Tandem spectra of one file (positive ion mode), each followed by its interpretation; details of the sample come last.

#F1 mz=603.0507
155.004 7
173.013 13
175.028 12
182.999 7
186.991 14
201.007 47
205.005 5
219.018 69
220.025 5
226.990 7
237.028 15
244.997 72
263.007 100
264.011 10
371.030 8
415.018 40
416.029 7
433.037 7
Unassigned. Retention 0.7 min.

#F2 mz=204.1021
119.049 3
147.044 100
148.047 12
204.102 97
Composition C12H14NO2+; not identified further. (p = 0.99). Retention 0.8 min.
Peaks: 204.102 C12H14NO2+ precursor; 147.044 C9H7O2+ (C3H7N lost)

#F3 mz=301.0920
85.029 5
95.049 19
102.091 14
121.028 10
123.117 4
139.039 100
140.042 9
Likely formula C13H16O8 ([M+H]+, ion C13H17O8+). Likely class: Organooxygen compounds. (p = 0.99). Retention 0.7 min.
Peaks: 139.039 C7H7O3+; 121.028 C7H5O2+; 95.049 C6H7O+; 85.029 C4H5O2+
Possible structures for C13H16O8 [M+H]+ (probability): Benzoic acid + 1O, O-Hex, O=C(O)c1ccc(OC2OC(CO)C(O)C(O)C2O)cc1, p=0.10; 1-(4-Hydroxybenzoyl)glucose, O=C(OC1OC(CO)C(O)C(O)C1O)c1ccc(O)cc1, p=0.09; not listed, p=0.81

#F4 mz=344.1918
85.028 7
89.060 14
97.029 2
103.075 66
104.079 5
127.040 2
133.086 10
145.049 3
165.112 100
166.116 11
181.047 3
Likely formula C13H26O9 ([M+NH4]+, ion C13H30NO9+). Likely class: Organooxygen compounds. (p = 1.00). Retention 0.6 min.
Peaks: 165.112 C7H17O4+; 133.086 C6H13O3+; 103.075 C5H11O2+; 89.060 C4H9O2+; 85.028 C4H5O2+
Possible structures for C13H26O9 [M+NH4]+ (probability): COCCOCCOCCOC1OC(CO)C(O)C(O)C1O (in silico), p=0.20; not listed, p=0.80

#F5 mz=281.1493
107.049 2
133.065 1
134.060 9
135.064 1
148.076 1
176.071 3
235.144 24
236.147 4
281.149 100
Tentative composition C14H21N2O4+. (p = 0.90). Retention 0.7 min.
Peaks: 281.149 C14H21N2O4+ precursor; 235.144 C13H19N2O2+ (CH2O2 lost); 176.071 C10H10NO2+; 148.076 C9H10NO+; 134.060 C8H8NO+; 133.065 C9H9O+; 107.049 C7H7O+
Possible structures for C14H20N2O4 [M+H]+ (probability): CCC(C)C(N=Cc1c(CO)cnc(C)c1O)C(=O)O, p=0.17; Val-Tyr, CC(C)C(N)C(=O)NC(Cc1ccc(O)cc1)C(=O)O, p=0.03; not listed, p=0.80

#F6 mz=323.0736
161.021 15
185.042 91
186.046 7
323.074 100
Likely formula C13H16O8 ([M+Na]+, ion C13H16NaO8+). (p = 0.99). Retention 0.8 min.
Peaks: 323.074 C13H16NaO8+ precursor; 185.042 C6H10NaO5+; 161.021 C7H6NaO3+
Possible structures for C13H16O8 [M+Na]+ (probability): 1-(4-Hydroxybenzoyl)glucose, O=C(OC1OC(CO)C(O)C(O)C1O)c1ccc(O)cc1, p=0.04; Benzoic acid + 1O, O-Hex, O=C(O)c1ccccc1OC1OC(CO)C(O)C(O)C1O, p=0.04; glucosyl salicylate, O=C(OC1OC(CO)C(O)C(O)C1O)c1ccccc1O, p=0.03; not listed, p=0.89

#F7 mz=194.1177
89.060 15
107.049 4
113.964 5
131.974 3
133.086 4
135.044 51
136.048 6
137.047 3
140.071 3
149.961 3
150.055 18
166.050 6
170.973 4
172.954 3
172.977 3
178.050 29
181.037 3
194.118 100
Composition C11H16NO2+; not identified further. (p = 0.98). Retention 0.6 min.
Peaks: 194.118 C11H16NO2+ precursor; 150.055 C8H8NO2+ (C3H8 lost); 140.071 C7H10NO2+ (C4H6 lost); 135.044 C8H7O2+ (C3H9N lost); 107.049 C7H7O+ (C4H9NO lost)

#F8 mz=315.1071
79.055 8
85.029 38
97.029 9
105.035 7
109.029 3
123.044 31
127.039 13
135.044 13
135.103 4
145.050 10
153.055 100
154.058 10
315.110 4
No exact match. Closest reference: Phloracetophenone 4'-O-glucoside, CC(=O)c1c(O)cc(OC2OC(CO)C(O)C(O)C2O)cc1O ([M+H]+ 331.1024), shifted by -15.9949 (-O). Formula C14H18O8, [M+H]+. The formula is firmer than the structure. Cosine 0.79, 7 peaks. Retention 0.8 min.
Peaks: 315.110 C14H19O8+ precursor; 153.055 C8H9O3+; 135.044 C8H7O2+; 127.039 C6H7O3+; 123.044 C7H7O2+; 85.029 C4H5O2+; 79.055 C6H7+

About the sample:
Source: Zea mays
Acquired on: Q-Exactive
Study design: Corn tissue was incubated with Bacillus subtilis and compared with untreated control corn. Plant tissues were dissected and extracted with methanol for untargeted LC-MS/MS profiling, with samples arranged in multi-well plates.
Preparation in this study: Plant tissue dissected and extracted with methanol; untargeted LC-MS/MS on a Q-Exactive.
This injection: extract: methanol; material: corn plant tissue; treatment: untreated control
Dataset: Corn-Bacillus Interaction V
